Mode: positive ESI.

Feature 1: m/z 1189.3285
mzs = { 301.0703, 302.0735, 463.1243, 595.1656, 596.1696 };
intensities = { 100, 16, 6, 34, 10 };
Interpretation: Composition C54H61O30+; not identified further. (p = 0.95). Eluted at 245 s.

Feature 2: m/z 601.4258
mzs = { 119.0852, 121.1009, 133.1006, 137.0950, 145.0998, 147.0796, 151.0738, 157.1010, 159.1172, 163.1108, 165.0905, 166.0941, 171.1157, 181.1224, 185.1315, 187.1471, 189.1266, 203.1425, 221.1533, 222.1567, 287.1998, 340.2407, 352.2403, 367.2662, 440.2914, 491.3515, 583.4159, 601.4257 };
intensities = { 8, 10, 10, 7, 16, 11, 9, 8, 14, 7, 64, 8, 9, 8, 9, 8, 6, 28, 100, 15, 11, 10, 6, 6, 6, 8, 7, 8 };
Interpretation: Composition C40H57O4+; not identified further. (p = 1.00). Eluted at 547 s.

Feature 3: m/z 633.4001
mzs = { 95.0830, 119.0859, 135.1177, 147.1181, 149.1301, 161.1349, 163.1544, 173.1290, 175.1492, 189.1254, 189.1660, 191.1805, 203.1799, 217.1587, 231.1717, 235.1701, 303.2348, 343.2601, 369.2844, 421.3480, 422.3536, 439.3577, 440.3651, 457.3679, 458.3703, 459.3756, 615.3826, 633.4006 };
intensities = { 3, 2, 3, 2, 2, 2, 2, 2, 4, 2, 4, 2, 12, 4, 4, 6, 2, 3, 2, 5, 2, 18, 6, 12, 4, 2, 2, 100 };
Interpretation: Likely formula C36H56O9 ([M+H]+, ion C36H57O9+). (p = 0.90). Eluted at 333 s.
Ranked candidates for C36H56O9 [M+H]+: Calenduloside E, CC1(C)CCC2(C(=O)O)CCC3(C)C(=CCC4C5(C)CCC(OC6OC(C(=O)O)C(O)C(O)C6O)C(C)(C)C5CCC43C)C2C1, p=0.26; something else, p=0.74

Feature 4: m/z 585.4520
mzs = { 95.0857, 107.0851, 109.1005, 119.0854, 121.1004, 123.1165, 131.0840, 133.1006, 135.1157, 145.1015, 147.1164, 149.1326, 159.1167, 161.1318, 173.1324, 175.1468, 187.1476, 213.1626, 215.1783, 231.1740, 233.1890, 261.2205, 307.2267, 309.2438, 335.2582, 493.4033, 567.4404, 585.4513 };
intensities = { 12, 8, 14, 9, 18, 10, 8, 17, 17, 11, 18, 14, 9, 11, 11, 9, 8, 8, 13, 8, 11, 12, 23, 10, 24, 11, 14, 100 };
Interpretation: Composition C37H61O5+; not identified further. (p = 1.00). Eluted at 550 s.

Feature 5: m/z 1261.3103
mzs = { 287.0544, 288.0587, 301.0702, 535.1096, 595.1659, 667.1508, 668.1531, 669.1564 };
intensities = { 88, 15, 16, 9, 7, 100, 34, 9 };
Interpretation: Not annotated. Eluted at 245 s.

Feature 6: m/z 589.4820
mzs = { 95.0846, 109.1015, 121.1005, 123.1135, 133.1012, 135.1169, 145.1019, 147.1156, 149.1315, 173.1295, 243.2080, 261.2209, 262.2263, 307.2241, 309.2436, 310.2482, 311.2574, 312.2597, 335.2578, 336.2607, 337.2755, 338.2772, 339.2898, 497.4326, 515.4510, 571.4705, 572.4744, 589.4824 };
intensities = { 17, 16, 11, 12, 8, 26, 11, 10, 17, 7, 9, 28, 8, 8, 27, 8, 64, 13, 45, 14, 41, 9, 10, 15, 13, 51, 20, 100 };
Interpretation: Likely formula C37H64O5 ([M+H]+, ion C37H65O5+). Likely class: Glycerolipids. (p = 0.96). Eluted at 624 s.

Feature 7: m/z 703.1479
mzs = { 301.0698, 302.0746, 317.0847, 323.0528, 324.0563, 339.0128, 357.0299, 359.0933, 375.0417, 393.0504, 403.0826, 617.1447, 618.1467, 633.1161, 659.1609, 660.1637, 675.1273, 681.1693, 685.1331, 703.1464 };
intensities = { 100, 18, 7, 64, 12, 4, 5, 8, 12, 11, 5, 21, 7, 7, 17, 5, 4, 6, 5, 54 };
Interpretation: Likely formula C30H32O18 ([M+Na]+, ion C30H32NaO18+). (p = 0.97). Eluted at 260 s.
Ranked candidates for C30H32O18 [M+Na]+: COc1ccc(-c2cc(=O)c3c(O)cc(OC4OC(COC(=O)CC(=O)O)C(O)C(O)C4OC4OCC(O)(CO)C4O)cc3o2)cc1O (in silico), p=0.14; Chrysoeriol 7-O-(6''-malonyl-apiosyl-glucoside), COc1cc(-c2cc(=O)c3c(O)cc(OC4OC(COC(=O)CC(=O)O)C(O)C(O)C4OC4OCC(O)(CO)C4O)cc3o2)ccc1O, p=0.11; something else, p=0.75

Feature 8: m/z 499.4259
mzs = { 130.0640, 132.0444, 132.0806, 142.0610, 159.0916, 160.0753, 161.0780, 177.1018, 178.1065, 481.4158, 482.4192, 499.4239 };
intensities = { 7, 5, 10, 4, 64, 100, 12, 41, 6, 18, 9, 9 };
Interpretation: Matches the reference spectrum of N-behenoyl-5-hydroxytryptamide. Formula C32H54N2O2, ion [M+H]+, structure CCCCCCCCCCCCCCCCCCCCCC(=O)NCCc1c[nH]c2ccc(O)cc12. Branching and double-bond position are not determined by this spectrum. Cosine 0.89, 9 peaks. Eluted at 638 s.

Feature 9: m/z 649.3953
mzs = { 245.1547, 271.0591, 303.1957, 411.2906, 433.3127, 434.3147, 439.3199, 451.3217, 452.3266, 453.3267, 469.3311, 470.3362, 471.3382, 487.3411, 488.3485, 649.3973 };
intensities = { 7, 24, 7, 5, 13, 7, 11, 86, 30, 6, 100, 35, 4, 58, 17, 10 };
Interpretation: Likely formula C36H56O10 ([M+H]+, ion C36H57O10+). (p = 0.95). Eluted at 287 s.

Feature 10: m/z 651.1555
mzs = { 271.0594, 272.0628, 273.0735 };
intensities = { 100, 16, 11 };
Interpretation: Composition C29H31O17+; not identified further. (p = 0.97). Eluted at 254 s.
Ranked candidates: Malonylapiin, O=C(O)CC(=O)OCC1OC(Oc2cc(O)c3c(=O)cc(-c4ccc(O)cc4)oc3c2)C(OC2OCC(O)(CO)C2O)C(O)C1O as [M+H]+, p=0.14; O=C(O)CC(=O)OCC1OC(Oc2cc3c(O)cc(O)cc3[o+]c2-c2ccc(O)cc2)C(OC2OCC(O)C(O)C2O)C(O)C1O as [M]+, p=0.08; Apigenin 7-O-(6''-malonyl-apiosyl-glucoside), O=C(O)CC(=O)OCC1OC(OCC2OC(Oc3cc(O)c4c(=O)cc(-c5ccc(O)cc5)oc4c3)C(O)C(O)C2O)C(O)C1O as [M+H]+, p=0.05; something else, p=0.73

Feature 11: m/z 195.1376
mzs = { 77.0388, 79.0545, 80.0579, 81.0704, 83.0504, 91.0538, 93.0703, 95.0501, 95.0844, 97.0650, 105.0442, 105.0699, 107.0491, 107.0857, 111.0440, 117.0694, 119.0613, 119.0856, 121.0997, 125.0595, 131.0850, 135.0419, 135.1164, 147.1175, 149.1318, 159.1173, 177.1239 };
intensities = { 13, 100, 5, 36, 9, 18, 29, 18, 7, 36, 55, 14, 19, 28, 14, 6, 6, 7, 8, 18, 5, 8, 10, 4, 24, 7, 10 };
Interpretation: Composition C12H19O2+; not identified further. (p = 1.00). Eluted at 380 s.

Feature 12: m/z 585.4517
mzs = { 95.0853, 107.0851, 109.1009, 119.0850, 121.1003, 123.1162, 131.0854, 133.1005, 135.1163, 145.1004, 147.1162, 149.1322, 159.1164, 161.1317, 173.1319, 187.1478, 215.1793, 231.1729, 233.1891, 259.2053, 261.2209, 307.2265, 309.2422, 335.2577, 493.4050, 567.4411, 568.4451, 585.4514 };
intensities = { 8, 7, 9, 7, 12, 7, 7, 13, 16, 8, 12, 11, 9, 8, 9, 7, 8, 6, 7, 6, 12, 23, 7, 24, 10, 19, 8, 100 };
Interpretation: Composition C37H61O5+; not identified further. Likely class: Glycerolipids. (p = 1.00). Eluted at 585 s.

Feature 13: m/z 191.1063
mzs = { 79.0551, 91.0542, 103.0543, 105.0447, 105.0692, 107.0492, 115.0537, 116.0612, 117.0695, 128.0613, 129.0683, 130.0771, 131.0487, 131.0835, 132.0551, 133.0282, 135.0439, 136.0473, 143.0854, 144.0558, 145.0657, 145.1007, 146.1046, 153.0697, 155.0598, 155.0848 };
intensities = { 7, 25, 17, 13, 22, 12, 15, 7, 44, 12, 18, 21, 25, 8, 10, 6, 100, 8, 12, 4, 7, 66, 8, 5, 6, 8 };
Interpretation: Composition C12H15O2+; not identified further. (p = 1.00). Eluted at 262 s.

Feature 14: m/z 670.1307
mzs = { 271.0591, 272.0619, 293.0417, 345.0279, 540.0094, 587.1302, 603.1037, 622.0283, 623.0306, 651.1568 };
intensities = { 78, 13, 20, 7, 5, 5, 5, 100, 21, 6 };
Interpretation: No annotation. Eluted at 256 s.

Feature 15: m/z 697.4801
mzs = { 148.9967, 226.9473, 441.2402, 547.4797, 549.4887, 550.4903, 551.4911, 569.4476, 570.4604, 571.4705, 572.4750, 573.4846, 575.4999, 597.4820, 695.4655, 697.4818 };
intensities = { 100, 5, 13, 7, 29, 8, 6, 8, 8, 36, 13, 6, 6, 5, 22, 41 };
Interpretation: CCCCCCC=CCCCCCCCC(=O)OC(COC(=O)CCCCCCCCCCCCCCC)COP(=O)(O)OCC or a close isomer (C37H71O8P, [M+Na]+). (p = 0.90). Eluted at 756 s.
Ranked candidates for C37H71O8P [M+Na]+: CCCCCCC=CCCCCCCCC(=O)OC(COC(=O)CCCCCCCCCCCCCCC)COP(=O)(O)OCC, p=0.40; CCCCCCCCC=CCCCCCCCC(=O)OC(COC(=O)CCCCCCCCCCCCC)COP(=O)(O)OCC, p=0.06; CCCCC=CCCCCCCCC(=O)OC(COC(=O)CCCCCCCCCCCCCCCCC)COP(=O)(O)OCC, p=0.05; CCCCCC=CCCCCCCCC(=O)OC(COC(=O)CCCCCCCCCCCCCCCC)COP(=O)(O)OCC, p=0.03; something else, p=0.46

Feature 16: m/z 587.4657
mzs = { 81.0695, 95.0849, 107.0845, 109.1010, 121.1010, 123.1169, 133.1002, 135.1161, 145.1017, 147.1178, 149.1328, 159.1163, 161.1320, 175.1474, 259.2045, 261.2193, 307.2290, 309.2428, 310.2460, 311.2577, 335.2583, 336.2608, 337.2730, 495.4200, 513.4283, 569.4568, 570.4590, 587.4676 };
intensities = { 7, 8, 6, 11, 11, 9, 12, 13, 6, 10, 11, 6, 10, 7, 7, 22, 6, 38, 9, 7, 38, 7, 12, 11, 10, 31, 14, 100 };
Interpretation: Composition C37H63O5+; not identified further. (p = 0.98). Eluted at 603 s.

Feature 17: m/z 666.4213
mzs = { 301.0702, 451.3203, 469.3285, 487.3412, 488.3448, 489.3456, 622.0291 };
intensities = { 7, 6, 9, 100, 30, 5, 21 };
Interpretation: Composition C36H60NO10+; not identified further. Another ion of the same compound would help confirm this. (p = 0.94). Eluted at 294 s.

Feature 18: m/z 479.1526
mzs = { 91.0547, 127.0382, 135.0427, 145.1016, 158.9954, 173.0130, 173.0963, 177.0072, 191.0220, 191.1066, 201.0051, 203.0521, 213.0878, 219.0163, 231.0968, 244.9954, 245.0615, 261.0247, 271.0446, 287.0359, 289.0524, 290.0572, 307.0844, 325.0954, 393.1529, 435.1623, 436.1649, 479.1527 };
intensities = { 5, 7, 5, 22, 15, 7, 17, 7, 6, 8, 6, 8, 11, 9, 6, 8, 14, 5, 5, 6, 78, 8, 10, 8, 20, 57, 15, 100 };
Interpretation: Likely formula C21H28O11 ([M+Na]+, ion C21H28NaO11+). (p = 0.99). Eluted at 263 s.

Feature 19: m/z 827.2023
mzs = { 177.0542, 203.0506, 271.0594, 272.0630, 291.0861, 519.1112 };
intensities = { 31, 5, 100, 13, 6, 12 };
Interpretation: Composition C39H39O20+; not identified further. (p = 0.93). Eluted at 277 s.

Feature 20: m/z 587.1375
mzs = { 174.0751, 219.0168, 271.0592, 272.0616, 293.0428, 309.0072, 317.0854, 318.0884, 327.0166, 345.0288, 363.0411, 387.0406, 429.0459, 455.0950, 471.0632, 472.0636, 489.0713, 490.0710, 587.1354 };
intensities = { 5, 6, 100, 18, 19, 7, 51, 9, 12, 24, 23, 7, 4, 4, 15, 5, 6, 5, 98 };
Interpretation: Likely formula C26H28O14 ([M+Na]+, ion C26H28NaO14+). (p = 0.95). Eluted at 242 s.
Ranked candidates for C26H28O14 [M+Na]+: Apiin, O=c1cc(-c2ccc(O)cc2)oc2cc(OC3OC(CO)C(O)C(O)C3OC3OCC(O)(CO)C3O)cc(O)c12, p=0.30; something else, p=0.70

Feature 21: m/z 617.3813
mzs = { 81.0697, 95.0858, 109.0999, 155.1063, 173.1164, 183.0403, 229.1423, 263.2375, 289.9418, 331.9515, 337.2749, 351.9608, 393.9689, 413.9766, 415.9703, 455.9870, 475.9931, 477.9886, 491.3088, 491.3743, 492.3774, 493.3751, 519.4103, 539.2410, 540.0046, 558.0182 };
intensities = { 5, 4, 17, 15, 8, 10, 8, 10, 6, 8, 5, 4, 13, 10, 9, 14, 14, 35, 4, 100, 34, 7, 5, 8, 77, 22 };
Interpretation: No confident match or formula. Eluted at 526 s.

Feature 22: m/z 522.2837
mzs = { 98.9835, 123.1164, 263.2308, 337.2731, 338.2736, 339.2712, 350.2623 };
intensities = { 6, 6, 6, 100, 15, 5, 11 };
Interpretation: Composition C24H45NO9P+; not identified further. Likely class: Glycerophospholipids. (p = 1.00). Eluted at 395 s.

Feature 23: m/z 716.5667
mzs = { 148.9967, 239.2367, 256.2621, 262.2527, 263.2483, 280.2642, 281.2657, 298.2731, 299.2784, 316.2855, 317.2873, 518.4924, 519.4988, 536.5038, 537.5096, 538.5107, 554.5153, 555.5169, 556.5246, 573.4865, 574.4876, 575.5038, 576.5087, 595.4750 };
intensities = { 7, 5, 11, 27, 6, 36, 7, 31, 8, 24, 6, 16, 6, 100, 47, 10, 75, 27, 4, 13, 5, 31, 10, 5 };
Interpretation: Likely formula C40H77NO9 ([M+H]+, ion C40H78NO9+). (p = 0.98). Eluted at 590 s.

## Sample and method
Source given for the study: food metagenome
Mass spectrometer: maXis
Sample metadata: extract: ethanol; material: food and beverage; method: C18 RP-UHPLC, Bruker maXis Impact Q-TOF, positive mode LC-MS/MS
Project: Global Foodomics dataset 3500
